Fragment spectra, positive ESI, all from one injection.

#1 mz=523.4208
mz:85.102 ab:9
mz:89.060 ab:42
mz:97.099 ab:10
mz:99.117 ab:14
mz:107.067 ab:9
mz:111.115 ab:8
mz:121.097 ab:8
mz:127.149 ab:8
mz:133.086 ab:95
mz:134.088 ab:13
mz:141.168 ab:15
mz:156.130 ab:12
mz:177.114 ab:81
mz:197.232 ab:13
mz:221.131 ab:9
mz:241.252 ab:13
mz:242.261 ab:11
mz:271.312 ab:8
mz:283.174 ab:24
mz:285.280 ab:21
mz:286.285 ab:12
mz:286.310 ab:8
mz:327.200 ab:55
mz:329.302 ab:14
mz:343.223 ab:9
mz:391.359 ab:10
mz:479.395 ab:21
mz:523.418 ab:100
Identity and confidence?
C28H59O8+; most likely C28H58O8 as [M+H]+. No structure assigned. Observed at 426 s.
Fragment ions: 523.418 precursor | 479.395 C26H55O7+ (loss of C2H4O) | 327.200 C14H31O8+ | 283.174 C12H27O7+ | 241.252 C16H33O+ | 127.149 C9H19+ | 99.117 C7H15+
Possible structures for C28H58O8 [M+H]+ (probability): CCCCCCCCCCCCCCOCCOCCOCCOCCOCCOCCOCCO (45%) | other (55%)

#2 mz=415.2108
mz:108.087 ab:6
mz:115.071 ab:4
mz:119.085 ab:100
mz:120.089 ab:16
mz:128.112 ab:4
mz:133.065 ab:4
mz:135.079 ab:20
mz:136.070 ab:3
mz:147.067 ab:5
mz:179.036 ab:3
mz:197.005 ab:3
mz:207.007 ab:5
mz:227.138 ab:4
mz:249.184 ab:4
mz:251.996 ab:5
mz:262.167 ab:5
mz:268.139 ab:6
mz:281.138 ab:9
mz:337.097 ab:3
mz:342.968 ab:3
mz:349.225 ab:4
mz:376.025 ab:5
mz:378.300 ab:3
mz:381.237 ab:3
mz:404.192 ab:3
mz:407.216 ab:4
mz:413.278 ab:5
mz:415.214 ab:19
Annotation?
Ion formula C24H31O6+; adduct and structure open. Observed at 302 s.
Fragment ions: 415.214 precursor | 281.138 C15H21O5+ | 249.184 C16H25O2+ | 135.079 C9H11O+ | 119.085 C9H11+

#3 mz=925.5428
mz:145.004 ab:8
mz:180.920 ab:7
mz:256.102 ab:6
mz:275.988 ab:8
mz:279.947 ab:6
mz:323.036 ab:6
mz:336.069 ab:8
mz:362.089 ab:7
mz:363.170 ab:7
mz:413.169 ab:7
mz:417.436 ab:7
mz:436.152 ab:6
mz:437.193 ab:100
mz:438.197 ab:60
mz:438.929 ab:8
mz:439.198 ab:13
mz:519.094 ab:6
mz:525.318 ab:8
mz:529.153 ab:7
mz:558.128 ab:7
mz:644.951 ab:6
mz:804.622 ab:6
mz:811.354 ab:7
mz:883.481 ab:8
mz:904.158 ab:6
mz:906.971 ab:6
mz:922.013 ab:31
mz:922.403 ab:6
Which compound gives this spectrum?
No annotation. Observed at 301 s.

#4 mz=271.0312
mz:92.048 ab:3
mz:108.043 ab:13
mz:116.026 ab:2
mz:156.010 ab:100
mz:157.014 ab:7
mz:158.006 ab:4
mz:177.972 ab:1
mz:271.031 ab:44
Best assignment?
Level 2: sulfamethizole | C9H10N4O2S2 | [M+H]+ | Cc1nnc(NS(=O)(=O)c2ccc(N)cc2)s1 A positional isomer or stereoisomer could give the same spectrum. Observed at 126 s.
Fragment ions: 271.031 precursor | 156.010 C6H6NO2S+ | 108.043 C6H6NO+

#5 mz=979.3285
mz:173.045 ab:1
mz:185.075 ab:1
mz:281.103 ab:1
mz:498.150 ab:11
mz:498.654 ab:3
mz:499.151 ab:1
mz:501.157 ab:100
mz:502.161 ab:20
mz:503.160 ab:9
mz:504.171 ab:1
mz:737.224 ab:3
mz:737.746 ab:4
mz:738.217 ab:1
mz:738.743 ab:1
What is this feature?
Ion formula C40H60NaO26+; adduct and structure open. Observed at 120 s.

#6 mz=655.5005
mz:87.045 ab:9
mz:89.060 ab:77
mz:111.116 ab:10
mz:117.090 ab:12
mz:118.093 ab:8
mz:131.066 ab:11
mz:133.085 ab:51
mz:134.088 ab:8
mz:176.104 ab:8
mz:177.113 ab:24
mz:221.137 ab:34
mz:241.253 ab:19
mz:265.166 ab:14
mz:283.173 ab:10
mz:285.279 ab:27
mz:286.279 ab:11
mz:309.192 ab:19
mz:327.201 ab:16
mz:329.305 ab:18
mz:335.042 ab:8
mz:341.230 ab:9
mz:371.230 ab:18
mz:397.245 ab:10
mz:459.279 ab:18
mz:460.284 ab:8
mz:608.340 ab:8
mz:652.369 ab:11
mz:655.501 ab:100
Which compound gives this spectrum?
C34H71O11+; most likely C34H70O11 as [M+H]+. No structure assigned. Observed at 422 s.
Fragment ions: 655.501 precursor | 459.279 C20H43O11+ | 341.230 C19H33O5+ | 329.305 C20H41O3+ | 327.201 C14H31O8+ | 285.279 C18H37O2+ | 241.253 C16H33O+ | 221.137 C10H21O5+ | 177.113 C8H17O4+ | 117.090 C6H13O2+ | 111.116 C8H15+ | 89.060 C4H9O2+
Possible structures for C34H70O11 [M+H]+ (probability): CCCCCCCCCCCCCCOCCOCCOCCOCCOCCOCCOCCOCCOCCOCCO (47%) | other (53%)

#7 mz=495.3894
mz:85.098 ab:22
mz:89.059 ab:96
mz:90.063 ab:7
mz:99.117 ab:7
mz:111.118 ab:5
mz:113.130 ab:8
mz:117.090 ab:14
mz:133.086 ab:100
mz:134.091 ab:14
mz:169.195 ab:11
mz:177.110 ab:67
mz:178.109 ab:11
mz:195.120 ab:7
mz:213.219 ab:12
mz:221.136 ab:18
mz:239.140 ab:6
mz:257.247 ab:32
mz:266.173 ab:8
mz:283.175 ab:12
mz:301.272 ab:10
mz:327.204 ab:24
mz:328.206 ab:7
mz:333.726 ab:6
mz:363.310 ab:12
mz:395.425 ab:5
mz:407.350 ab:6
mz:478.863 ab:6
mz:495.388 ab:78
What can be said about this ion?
C26H55O8+; most likely C26H54O8 as [M+H]+. No structure assigned. Observed at 385 s.
Fragment ions: 495.388 precursor | 363.310 C20H43O5+ | 301.272 C18H37O3+ | 283.175 C12H27O7+ | 257.247 C16H33O2+ | 169.195 C12H25+ | 133.086 C6H13O3+ | 117.090 C6H13O2+ | 99.117 C7H15+ | 89.059 C4H9O2+
Possible structures for C26H54O8 [M+H]+ (probability): Dodecylheptaglycol, CCCCCCCCCCCCOCCOCCOCCOCCOCCOCCOCCO (48%) | other (52%)

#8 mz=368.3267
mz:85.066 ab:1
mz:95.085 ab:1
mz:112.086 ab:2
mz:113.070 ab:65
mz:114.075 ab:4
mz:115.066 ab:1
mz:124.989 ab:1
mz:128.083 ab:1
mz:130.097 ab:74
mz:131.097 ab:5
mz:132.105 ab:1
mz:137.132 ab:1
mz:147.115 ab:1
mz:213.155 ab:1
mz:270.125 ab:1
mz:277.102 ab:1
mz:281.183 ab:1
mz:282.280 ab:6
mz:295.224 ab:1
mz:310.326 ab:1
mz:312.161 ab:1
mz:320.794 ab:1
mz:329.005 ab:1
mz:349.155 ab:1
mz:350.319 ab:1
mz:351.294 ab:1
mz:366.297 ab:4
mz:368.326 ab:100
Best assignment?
C21H42N3O2+; most likely C21H41N3O2 as [M+H]+. No structure assigned. Observed at 388 s.
Fragment ions: 368.326 precursor | 282.280 C18H36NO+ (loss of C3H6N2O) | 130.097 C5H12N3O+ | 113.070 C5H9N2O+
Possible structures for C21H41N3O2 [M+H]+ (probability): CCCCCCCCCCCCCCCC(=O)NCCN1CCNC1=O (in silico) (24%) | other (76%)
